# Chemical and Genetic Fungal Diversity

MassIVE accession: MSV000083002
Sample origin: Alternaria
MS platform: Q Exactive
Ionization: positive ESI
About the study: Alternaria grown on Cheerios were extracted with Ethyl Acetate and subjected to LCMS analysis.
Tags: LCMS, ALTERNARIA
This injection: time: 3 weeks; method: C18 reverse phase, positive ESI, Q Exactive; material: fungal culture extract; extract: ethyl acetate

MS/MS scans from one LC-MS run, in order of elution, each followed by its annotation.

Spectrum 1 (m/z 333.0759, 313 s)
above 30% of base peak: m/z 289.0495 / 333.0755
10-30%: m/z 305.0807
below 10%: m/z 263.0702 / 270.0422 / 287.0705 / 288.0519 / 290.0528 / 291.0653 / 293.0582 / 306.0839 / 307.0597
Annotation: The ion is C20H13O5+.
Assigned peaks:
  m/z 263.0702 C17H11O3+ (C3H2O2 lost)
  m/z 305.0807 C19H13O4+ (CO lost)
  m/z 333.0755 C20H13O5+ precursor

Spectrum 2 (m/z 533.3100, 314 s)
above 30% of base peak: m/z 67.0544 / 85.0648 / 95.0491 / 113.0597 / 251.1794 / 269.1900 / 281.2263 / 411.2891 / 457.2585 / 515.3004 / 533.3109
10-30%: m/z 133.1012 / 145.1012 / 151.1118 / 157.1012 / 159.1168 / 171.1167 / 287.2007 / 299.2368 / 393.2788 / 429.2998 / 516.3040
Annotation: The ion is C30H45O8+.
Assigned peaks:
  m/z 67.0544 C5H7+
  m/z 85.0648 C5H9O+
  m/z 95.0491 C6H7O+
  m/z 113.0597 C6H9O2+
  m/z 133.1012 C10H13+
  m/z 145.1012 C11H13+
  m/z 151.1118 C10H15O+
  m/z 157.1012 C12H13+
  m/z 159.1168 C12H15+
  m/z 171.1167 C13H15+
  m/z 251.1794 C19H23+
  m/z 269.1900 C19H25O+
  m/z 281.2263 C21H29+
  m/z 287.2007 C19H27O2+
  m/z 299.2368 C21H31O+
  m/z 393.2788 C27H37O2+
  m/z 411.2891 C27H39O3+
  m/z 429.2998 C27H41O4+
  m/z 457.2585 C27H37O6+ (C3H8O2 lost)
  m/z 515.3004 C30H43O7+ (H2O lost)
  m/z 533.3109 C30H45O8+ precursor

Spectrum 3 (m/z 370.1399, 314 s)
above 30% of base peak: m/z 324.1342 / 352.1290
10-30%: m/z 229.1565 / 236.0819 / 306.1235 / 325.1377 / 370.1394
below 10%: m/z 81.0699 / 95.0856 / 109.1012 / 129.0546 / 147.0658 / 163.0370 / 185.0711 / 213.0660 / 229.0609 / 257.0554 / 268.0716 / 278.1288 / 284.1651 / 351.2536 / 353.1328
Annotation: Likely formula C19H19N3O5 ([M+H]+, ion C19H20N3O5+).
Assigned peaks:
  m/z 185.0711 C11H9N2O+
  m/z 213.0660 C12H9N2O2+
  m/z 236.0819 C14H10N3O+
  m/z 278.1288 C17H16N3O+ (C2H4O4 lost)
  m/z 306.1235 C18H16N3O2+ (CH2O2 + H2O lost)
  m/z 324.1342 C18H18N3O3+ (CH2O2 lost)
  m/z 352.1290 C19H18N3O4+ (H2O lost)
  m/z 370.1394 C19H20N3O5+ precursor

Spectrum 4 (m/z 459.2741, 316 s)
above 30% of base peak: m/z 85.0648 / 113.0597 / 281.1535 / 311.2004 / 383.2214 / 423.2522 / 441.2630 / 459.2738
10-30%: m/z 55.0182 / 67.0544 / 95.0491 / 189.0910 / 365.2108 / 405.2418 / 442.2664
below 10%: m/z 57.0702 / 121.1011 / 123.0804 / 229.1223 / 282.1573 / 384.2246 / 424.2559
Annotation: The ion is C27H39O6+.
Assigned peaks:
  m/z 55.0182 C3H3O+
  m/z 57.0702 C4H9+
  m/z 67.0544 C5H7+
  m/z 85.0648 C5H9O+
  m/z 95.0491 C6H7O+
  m/z 113.0597 C6H9O2+
  m/z 121.1011 C9H13+
  m/z 123.0804 C8H11O+
  m/z 189.0910 C12H13O2+
  m/z 229.1223 C15H17O2+
  m/z 281.1535 C19H21O2+
  m/z 311.2004 C21H27O2+
  m/z 365.2108 C24H29O3+ (C3H10O3 lost)
  m/z 383.2214 C24H31O4+ (C3H8O2 lost)
  m/z 405.2418 C27H33O3+ (3 H2O lost)
  m/z 423.2522 C27H35O4+ (2 H2O lost)
  m/z 441.2630 C27H37O5+ (H2O lost)
  m/z 459.2738 C27H39O6+ precursor

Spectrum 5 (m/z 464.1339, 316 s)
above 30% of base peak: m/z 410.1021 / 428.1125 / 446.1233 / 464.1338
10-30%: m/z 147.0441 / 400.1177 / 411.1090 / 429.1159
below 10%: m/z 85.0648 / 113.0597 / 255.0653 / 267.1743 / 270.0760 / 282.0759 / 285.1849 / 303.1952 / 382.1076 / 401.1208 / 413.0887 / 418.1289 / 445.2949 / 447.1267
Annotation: Likely formula C25H21NO8 ([M+H]+, ion C25H22NO8+).
Assigned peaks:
  m/z 147.0441 C9H7O2+
  m/z 255.0653 C15H11O4+
  m/z 270.0760 C15H12NO4+
  m/z 400.1177 C24H18NO5+ (CH2O2 + H2O lost)
  m/z 410.1021 C25H16NO5+ (3 H2O lost)
  m/z 411.1090 C22H19O8+ (C3H3N lost)
  m/z 428.1125 C25H18NO6+ (2 H2O lost)
  m/z 446.1233 C25H20NO7+ (H2O lost)
  m/z 464.1338 C25H22NO8+ precursor

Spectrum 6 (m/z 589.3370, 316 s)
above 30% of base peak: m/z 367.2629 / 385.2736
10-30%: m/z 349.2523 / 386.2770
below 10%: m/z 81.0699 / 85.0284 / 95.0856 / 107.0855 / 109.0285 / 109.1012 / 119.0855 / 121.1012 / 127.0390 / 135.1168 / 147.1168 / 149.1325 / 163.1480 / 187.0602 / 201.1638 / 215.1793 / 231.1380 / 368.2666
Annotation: Likely formula C33H48O9 ([M+H]+, ion C33H49O9+).
Assigned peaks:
  m/z 81.0699 C6H9+
  m/z 85.0284 C4H5O2+
  m/z 95.0856 C7H11+
  m/z 107.0855 C8H11+
  m/z 109.0285 C6H5O2+
  m/z 109.1012 C8H13+
  m/z 119.0855 C9H11+
  m/z 121.1012 C9H13+
  m/z 127.0390 C6H7O3+
  m/z 135.1168 C10H15+
  m/z 147.1168 C11H15+
  m/z 149.1325 C11H17+
  m/z 163.1480 C12H19+
  m/z 187.0602 C8H11O5+
  m/z 201.1638 C15H21+
  m/z 215.1793 C16H23+
  m/z 231.1380 C15H19O2+
  m/z 349.2523 C25H33O+
  m/z 367.2629 C25H35O2+
  m/z 385.2736 C25H37O3+

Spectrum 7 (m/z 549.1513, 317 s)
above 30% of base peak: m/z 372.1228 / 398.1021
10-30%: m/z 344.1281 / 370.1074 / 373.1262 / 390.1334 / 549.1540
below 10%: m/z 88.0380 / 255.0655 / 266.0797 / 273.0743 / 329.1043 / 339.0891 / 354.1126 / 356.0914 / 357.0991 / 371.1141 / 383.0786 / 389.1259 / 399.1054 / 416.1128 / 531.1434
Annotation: Not annotated.

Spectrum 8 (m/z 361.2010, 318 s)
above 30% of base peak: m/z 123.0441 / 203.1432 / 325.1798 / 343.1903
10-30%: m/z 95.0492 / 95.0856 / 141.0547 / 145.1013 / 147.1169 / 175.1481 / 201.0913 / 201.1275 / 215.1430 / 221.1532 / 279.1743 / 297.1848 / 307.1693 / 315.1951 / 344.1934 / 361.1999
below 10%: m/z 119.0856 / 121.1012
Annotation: The ion is C21H29O5+. Likely class: Prenol lipids.
Assigned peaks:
  m/z 95.0492 C6H7O+
  m/z 95.0856 C7H11+
  m/z 119.0856 C9H11+
  m/z 121.1012 C9H13+
  m/z 123.0441 C7H7O2+
  m/z 141.0547 C7H9O3+
  m/z 145.1013 C11H13+
  m/z 147.1169 C11H15+
  m/z 175.1481 C13H19+
  m/z 201.0913 C13H13O2+
  m/z 201.1275 C14H17O+
  m/z 203.1432 C14H19O+
  m/z 215.1430 C15H19O+
  m/z 221.1532 C14H21O2+
  m/z 279.1743 C20H23O+ (CH6O4 lost)
  m/z 297.1848 C20H25O2+ (CH2O2 + H2O lost)
  m/z 307.1693 C21H23O2+ (3 H2O lost)
  m/z 315.1951 C20H27O3+ (CH2O2 lost)
  m/z 325.1798 C21H25O3+ (2 H2O lost)
  m/z 343.1903 C21H27O4+ (H2O lost)
  m/z 361.1999 C21H29O5+ precursor

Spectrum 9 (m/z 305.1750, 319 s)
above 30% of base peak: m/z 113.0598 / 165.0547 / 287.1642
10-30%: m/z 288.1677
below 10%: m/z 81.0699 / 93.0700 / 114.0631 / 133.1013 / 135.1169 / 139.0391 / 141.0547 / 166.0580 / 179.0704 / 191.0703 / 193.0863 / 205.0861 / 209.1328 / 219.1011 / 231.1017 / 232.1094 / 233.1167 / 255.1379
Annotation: The ion is C18H25O4+.
Assigned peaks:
  m/z 113.0598 C6H9O2+
  m/z 133.1013 C10H13+
  m/z 139.0391 C7H7O3+
  m/z 165.0547 C9H9O3+
  m/z 205.0861 C12H13O3+
  m/z 231.1017 C14H15O3+ (C4H10O lost)
  m/z 287.1642 C18H23O3+ (H2O lost)

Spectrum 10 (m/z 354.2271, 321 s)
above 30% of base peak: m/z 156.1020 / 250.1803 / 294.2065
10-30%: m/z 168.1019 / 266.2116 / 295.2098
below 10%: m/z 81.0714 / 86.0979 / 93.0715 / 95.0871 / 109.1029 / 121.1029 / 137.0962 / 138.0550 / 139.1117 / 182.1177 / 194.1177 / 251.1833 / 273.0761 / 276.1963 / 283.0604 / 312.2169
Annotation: Likely formula C19H31NO5 ([M+H]+, ion C19H32NO5+).
Assigned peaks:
  m/z 138.0550 C7H8NO2+
  m/z 156.1020 C8H14NO2+
  m/z 168.1019 C9H14NO2+
  m/z 182.1177 C10H16NO2+
  m/z 194.1177 C11H16NO2+
  m/z 250.1803 C15H24NO2+
  m/z 266.2116 C16H28NO2+ (C3H4O3 lost)
  m/z 276.1963 C17H26NO2+ (C2H6O3 lost)
  m/z 294.2065 C17H28NO3+ (C2H4O2 lost)
  m/z 312.2169 C17H30NO4+ (C2H2O lost)

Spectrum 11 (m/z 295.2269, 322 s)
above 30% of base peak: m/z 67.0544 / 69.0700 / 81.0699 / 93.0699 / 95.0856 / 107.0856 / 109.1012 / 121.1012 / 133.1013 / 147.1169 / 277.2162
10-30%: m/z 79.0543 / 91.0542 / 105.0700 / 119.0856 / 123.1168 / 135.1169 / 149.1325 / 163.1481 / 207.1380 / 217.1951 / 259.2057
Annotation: The ion is C18H31O3+.
Assigned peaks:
  m/z 67.0544 C5H7+
  m/z 69.0700 C5H9+
  m/z 79.0543 C6H7+
  m/z 81.0699 C6H9+
  m/z 91.0542 C7H7+
  m/z 93.0699 C7H9+
  m/z 95.0856 C7H11+
  m/z 105.0700 C8H9+
  m/z 107.0856 C8H11+
  m/z 109.1012 C8H13+
  m/z 119.0856 C9H11+
  m/z 121.1012 C9H13+
  m/z 123.1168 C9H15+
  m/z 133.1013 C10H13+
  m/z 135.1169 C10H15+
  m/z 147.1169 C11H15+
  m/z 149.1325 C11H17+
  m/z 163.1481 C12H19+
  m/z 207.1380 C13H19O2+ (C5H12O lost)
  m/z 217.1951 C16H25+ (C2H6O3 lost)
  m/z 259.2057 C18H27O+ (2 H2O lost)
  m/z 277.2162 C18H29O2+ (H2O lost)

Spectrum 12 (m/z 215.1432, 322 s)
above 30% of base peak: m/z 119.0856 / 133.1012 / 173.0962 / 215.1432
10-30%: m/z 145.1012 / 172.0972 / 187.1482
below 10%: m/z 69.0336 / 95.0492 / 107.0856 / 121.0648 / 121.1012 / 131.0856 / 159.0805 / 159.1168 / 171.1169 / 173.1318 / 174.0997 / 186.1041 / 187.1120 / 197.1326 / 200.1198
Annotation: The ion is C15H19O+.
Assigned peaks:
  m/z 69.0336 C4H5O+
  m/z 95.0492 C6H7O+
  m/z 107.0856 C8H11+
  m/z 119.0856 C9H11+ (C6H8O lost)
  m/z 121.0648 C8H9O+ (C7H10 lost)
  m/z 121.1012 C9H13+ (C6H6O lost)
  m/z 131.0856 C10H11+ (C5H8O lost)
  m/z 133.1012 C10H13+ (C5H6O lost)
  m/z 145.1012 C11H13+ (C4H6O lost)
  m/z 159.0805 C11H11O+ (C4H8 lost)
  m/z 159.1168 C12H15+ (C3H4O lost)
  m/z 171.1169 C13H15+ (C2H4O lost)
  m/z 173.0962 C12H13O+ (C3H6 lost)
  m/z 173.1318 C13H17+ (C2H2O lost)
  m/z 187.1120 C13H15O+ (C2H4 lost)
  m/z 187.1482 C14H19+ (CO lost)
  m/z 197.1326 C15H17+ (H2O lost)
  m/z 215.1432 C15H19O+ precursor

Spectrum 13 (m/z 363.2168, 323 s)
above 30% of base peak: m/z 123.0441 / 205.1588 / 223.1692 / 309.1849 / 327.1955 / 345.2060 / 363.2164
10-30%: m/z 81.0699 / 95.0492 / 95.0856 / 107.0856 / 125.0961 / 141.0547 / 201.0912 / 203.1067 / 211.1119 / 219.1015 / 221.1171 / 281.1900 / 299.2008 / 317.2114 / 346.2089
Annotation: The ion is C21H31O5+. Likely class: Prenol lipids.
Assigned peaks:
  m/z 81.0699 C6H9+
  m/z 95.0492 C6H7O+
  m/z 95.0856 C7H11+
  m/z 107.0856 C8H11+
  m/z 123.0441 C7H7O2+
  m/z 125.0961 C8H13O+
  m/z 141.0547 C7H9O3+
  m/z 201.0912 C13H13O2+
  m/z 203.1067 C13H15O2+
  m/z 205.1588 C14H21O+
  m/z 219.1015 C13H15O3+
  m/z 221.1171 C13H17O3+
  m/z 223.1692 C14H23O2+
  m/z 281.1900 C20H25O+ (CH6O4 lost)
  m/z 299.2008 C20H27O2+ (CH2O2 + H2O lost)
  m/z 309.1849 C21H25O2+ (3 H2O lost)
  m/z 317.2114 C20H29O3+ (CH2O2 lost)
  m/z 327.1955 C21H27O3+ (2 H2O lost)
  m/z 345.2060 C21H29O4+ (H2O lost)
  m/z 363.2164 C21H31O5+ precursor

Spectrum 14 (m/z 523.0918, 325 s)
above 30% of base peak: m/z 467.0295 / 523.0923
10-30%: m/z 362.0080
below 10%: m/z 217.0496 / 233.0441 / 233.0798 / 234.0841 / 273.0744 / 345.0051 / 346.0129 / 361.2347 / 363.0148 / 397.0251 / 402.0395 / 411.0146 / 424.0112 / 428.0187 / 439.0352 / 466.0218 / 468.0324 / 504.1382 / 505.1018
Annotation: No annotation.

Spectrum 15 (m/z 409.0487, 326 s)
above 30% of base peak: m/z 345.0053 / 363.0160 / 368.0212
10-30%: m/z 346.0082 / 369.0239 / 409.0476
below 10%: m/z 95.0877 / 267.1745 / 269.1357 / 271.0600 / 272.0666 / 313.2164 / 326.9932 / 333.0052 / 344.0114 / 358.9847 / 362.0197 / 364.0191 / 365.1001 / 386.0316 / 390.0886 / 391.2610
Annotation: Not annotated.

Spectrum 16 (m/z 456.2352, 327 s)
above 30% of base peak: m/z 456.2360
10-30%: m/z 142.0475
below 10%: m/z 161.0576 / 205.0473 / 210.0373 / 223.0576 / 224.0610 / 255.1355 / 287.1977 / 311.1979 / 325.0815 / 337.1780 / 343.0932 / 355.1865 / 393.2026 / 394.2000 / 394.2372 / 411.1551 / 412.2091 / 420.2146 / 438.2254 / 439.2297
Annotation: Likely formula C24H35NO6 ([M+Na]+, ion C24H35NNaO6+).
Assigned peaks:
  m/z 142.0475 C4H9NNaO3+
  m/z 161.0576 C8H10NaO2+
  m/z 205.0473 C9H10NaO4+
  m/z 210.0373 C7H9NNaO5+
  m/z 223.0576 C9H12NaO5+
  m/z 255.1355 C15H20NaO2+
  m/z 287.1977 C17H28NaO2+
  m/z 311.1979 C19H28NaO2+
  m/z 337.1780 C20H26NaO3+
  m/z 393.2026 C23H30NaO4+ (CH5NO2 lost)
  m/z 412.2091 C22H31NNaO5+ (C2H4O lost)
  m/z 438.2254 C24H33NNaO5+ (H2O lost)
  m/z 456.2360 C24H35NNaO6+ precursor

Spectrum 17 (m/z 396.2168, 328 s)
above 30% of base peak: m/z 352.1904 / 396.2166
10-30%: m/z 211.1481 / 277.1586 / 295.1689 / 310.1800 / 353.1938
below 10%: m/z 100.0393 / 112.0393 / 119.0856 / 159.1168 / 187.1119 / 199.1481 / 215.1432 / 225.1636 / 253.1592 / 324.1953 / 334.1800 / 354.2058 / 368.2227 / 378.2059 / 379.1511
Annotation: The ion is C24H30NO4+.
Assigned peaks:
  m/z 100.0393 C4H6NO2+
  m/z 112.0393 C5H6NO2+
  m/z 119.0856 C9H11+
  m/z 159.1168 C12H15+
  m/z 187.1119 C13H15O+
  m/z 199.1481 C15H19+
  m/z 211.1481 C16H19+
  m/z 215.1432 C15H19O+
  m/z 225.1636 C17H21+
  m/z 253.1592 C18H21O+
  m/z 277.1586 C20H21O+
  m/z 295.1689 C20H23O2+
  m/z 310.1800 C20H24NO2+ (C4H6O2 lost)
  m/z 324.1953 C21H26NO2+ (C3H4O2 lost)
  m/z 334.1800 C22H24NO2+ (C2H6O2 lost)
  m/z 352.1904 C22H26NO3+ (C2H4O lost)
  m/z 354.2058 C22H28NO3+ (C2H2O lost)
  m/z 368.2227 C23H30NO3+ (CO lost)
  m/z 378.2059 C24H28NO3+ (H2O lost)
  m/z 396.2166 C24H30NO4+ precursor

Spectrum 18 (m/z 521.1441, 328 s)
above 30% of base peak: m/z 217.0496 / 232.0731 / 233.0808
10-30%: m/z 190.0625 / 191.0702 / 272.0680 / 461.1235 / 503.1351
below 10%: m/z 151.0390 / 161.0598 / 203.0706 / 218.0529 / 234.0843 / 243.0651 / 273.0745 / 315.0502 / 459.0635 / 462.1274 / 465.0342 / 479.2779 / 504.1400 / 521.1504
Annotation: The ion is C28H25O10+.
Assigned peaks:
  m/z 151.0390 C8H7O3+
  m/z 190.0625 C11H10O3+•
  m/z 191.0702 C11H11O3+
  m/z 217.0496 C12H9O4+
  m/z 232.0731 C13H12O4+•
  m/z 233.0808 C13H13O4+
  m/z 272.0680 C15H12O5+•
  m/z 461.1235 C26H21O8+ (C2H4O2 lost)
  m/z 503.1351 C28H23O9+ (H2O lost)
  m/z 521.1504 C28H25O10+ precursor

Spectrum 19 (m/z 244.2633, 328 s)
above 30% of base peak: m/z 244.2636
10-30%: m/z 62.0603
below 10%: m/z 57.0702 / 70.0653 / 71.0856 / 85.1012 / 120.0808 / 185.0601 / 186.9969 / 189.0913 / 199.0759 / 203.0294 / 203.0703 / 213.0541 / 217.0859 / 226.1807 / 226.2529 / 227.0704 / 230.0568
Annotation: Likely formula C15H33NO ([M+H]+, ion C15H34NO+).
Assigned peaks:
  m/z 57.0702 C4H9+
  m/z 62.0603 C2H8NO+
  m/z 70.0653 C4H8N+
  m/z 71.0856 C5H11+
  m/z 85.1012 C6H13+
  m/z 244.2636 C15H34NO+ precursor
Chance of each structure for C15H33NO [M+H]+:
  2-(tridecan-2-ylamino)ethanol, CCCCCCCCCCCC(C)NCCO 0.15
  other 0.85

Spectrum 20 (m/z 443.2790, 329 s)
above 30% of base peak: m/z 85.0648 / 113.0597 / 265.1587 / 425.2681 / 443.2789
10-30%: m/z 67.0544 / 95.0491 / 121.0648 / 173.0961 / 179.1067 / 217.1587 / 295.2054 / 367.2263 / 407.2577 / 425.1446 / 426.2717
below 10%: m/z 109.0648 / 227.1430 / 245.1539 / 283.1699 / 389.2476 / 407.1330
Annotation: The ion is C27H39O5+.
Assigned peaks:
  m/z 67.0544 C5H7+
  m/z 85.0648 C5H9O+
  m/z 95.0491 C6H7O+
  m/z 109.0648 C7H9O+
  m/z 113.0597 C6H9O2+
  m/z 121.0648 C8H9O+
  m/z 173.0961 C12H13O+
  m/z 179.1067 C11H15O2+
  m/z 217.1587 C15H21O+
  m/z 227.1430 C16H19O+
  m/z 245.1539 C16H21O2+
  m/z 265.1587 C19H21O+
  m/z 283.1699 C19H23O2+
  m/z 295.2054 C21H27O+
  m/z 367.2263 C24H31O3+ (C3H8O2 lost)
  m/z 389.2476 C27H33O2+ (3 H2O lost)
  m/z 407.2577 C27H35O3+ (2 H2O lost)
  m/z 425.2681 C27H37O4+ (H2O lost)
  m/z 443.2789 C27H39O5+ precursor

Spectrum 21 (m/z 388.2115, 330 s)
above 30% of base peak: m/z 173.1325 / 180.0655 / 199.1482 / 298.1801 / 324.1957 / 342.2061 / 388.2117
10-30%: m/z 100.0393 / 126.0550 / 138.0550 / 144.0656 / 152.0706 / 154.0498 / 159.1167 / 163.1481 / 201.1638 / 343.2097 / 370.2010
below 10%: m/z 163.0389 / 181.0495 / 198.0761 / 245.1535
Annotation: Likely formula C22H29NO5 ([M+H]+, ion C22H30NO5+).
Assigned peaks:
  m/z 100.0393 C4H6NO2+
  m/z 126.0550 C6H8NO2+
  m/z 138.0550 C7H8NO2+
  m/z 144.0656 C6H10NO3+
  m/z 152.0706 C8H10NO2+
  m/z 154.0498 C7H8NO3+
  m/z 159.1167 C12H15+
  m/z 163.0389 C9H7O3+
  m/z 163.1481 C12H19+
  m/z 173.1325 C13H17+
  m/z 180.0655 C9H10NO3+
  m/z 181.0495 C9H9O4+
  m/z 198.0761 C9H12NO4+
  m/z 199.1482 C15H19+
  m/z 201.1638 C15H21+
  m/z 245.1535 C16H21O2+
  m/z 298.1801 C19H24NO2+ (C3H6O3 lost)
  m/z 324.1957 C21H26NO2+ (CH2O2 + H2O lost)
  m/z 342.2061 C21H28NO3+ (CH2O2 lost)
  m/z 370.2010 C22H28NO4+ (H2O lost)
  m/z 388.2117 C22H30NO5+ precursor

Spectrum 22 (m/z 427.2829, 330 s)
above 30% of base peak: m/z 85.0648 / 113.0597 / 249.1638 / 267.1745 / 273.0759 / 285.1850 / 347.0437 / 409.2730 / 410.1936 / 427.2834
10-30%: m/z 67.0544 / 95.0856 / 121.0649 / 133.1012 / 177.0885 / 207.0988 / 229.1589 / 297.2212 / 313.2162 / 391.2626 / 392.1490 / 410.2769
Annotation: The ion is C27H39O4+.
Assigned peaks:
  m/z 67.0544 C5H7+
  m/z 85.0648 C5H9O+
  m/z 95.0856 C7H11+
  m/z 113.0597 C6H9O2+
  m/z 121.0649 C8H9O+
  m/z 133.1012 C10H13+
  m/z 229.1589 C16H21O+
  m/z 249.1638 C19H21+
  m/z 267.1745 C19H23O+
  m/z 285.1850 C19H25O2+
  m/z 297.2212 C21H29O+
  m/z 313.2162 C21H29O2+
  m/z 391.2626 C27H35O2+ (2 H2O lost)
  m/z 409.2730 C27H37O3+ (H2O lost)
  m/z 427.2834 C27H39O4+ precursor

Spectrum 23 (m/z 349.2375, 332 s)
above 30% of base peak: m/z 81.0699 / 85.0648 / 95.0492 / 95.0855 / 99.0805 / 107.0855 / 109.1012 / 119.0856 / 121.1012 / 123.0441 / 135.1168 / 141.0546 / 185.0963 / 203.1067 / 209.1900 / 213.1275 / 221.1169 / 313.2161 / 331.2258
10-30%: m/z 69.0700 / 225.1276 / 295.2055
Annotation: The ion is C21H33O4+. Likely class: Prenol lipids.
Assigned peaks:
  m/z 69.0700 C5H9+
  m/z 81.0699 C6H9+
  m/z 85.0648 C5H9O+
  m/z 95.0492 C6H7O+
  m/z 95.0855 C7H11+
  m/z 99.0805 C6H11O+
  m/z 107.0855 C8H11+
  m/z 109.1012 C8H13+
  m/z 119.0856 C9H11+
  m/z 121.1012 C9H13+
  m/z 123.0441 C7H7O2+
  m/z 135.1168 C10H15+
  m/z 141.0546 C7H9O3+
  m/z 185.0963 C13H13O+
  m/z 203.1067 C13H15O2+
  m/z 209.1900 C14H25O+
  m/z 221.1169 C13H17O3+
  m/z 295.2055 C21H27O+ (3 H2O lost)
  m/z 313.2161 C21H29O2+ (2 H2O lost)
  m/z 331.2258 C21H31O3+ (H2O lost)

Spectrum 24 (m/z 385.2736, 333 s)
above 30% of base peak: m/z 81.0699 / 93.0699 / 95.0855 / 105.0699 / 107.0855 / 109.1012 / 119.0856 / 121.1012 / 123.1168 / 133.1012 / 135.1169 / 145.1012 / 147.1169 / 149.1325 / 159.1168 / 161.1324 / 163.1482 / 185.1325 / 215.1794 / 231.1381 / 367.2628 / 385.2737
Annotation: The ion is C25H37O3+.
Assigned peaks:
  m/z 81.0699 C6H9+
  m/z 93.0699 C7H9+
  m/z 95.0855 C7H11+
  m/z 105.0699 C8H9+
  m/z 107.0855 C8H11+
  m/z 109.1012 C8H13+
  m/z 119.0856 C9H11+
  m/z 121.1012 C9H13+
  m/z 123.1168 C9H15+
  m/z 133.1012 C10H13+
  m/z 135.1169 C10H15+
  m/z 145.1012 C11H13+
  m/z 147.1169 C11H15+
  m/z 149.1325 C11H17+
  m/z 159.1168 C12H15+
  m/z 161.1324 C12H17+
  m/z 163.1482 C12H19+
  m/z 185.1325 C14H17+
  m/z 215.1794 C16H23+
  m/z 231.1381 C15H19O2+
  m/z 367.2628 C25H35O2+ (H2O lost)
  m/z 385.2737 C25H37O3+ precursor

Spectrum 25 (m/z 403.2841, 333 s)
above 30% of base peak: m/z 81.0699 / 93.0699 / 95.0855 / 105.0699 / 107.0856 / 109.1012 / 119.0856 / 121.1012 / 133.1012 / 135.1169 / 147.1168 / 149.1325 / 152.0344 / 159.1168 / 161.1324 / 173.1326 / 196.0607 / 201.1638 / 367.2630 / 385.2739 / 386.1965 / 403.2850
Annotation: Level 3: C25H38O4 | [M+H]+ | terpestacin or isomer | CC1=CCC2(C)C(=O)C(O)=C(C(C)CO)C2CC=C(C)C(O)CCC(C)=CCC1 The isomer CC1=CCC2(C)C(=O)C(=O)C(=C(C)CO)C2CCC(C)C(O)CCC(C)=CCC1 fits about as well.
Assigned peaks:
  m/z 95.0855 C7H11+
  m/z 105.0699 C8H9+
  m/z 107.0856 C8H11+
  m/z 109.1012 C8H13+
  m/z 119.0856 C9H11+
  m/z 121.1012 C9H13+
  m/z 133.1012 C10H13+
  m/z 135.1169 C10H15+
  m/z 147.1168 C11H15+
  m/z 149.1325 C11H17+
  m/z 159.1168 C12H15+
  m/z 161.1324 C12H17+
  m/z 173.1326 C13H17+
  m/z 201.1638 C15H21+
  m/z 367.2630 C25H35O2+ (2 H2O lost)
  m/z 385.2739 C25H37O3+ (H2O lost)
  m/z 403.2850 C25H39O4+ precursor
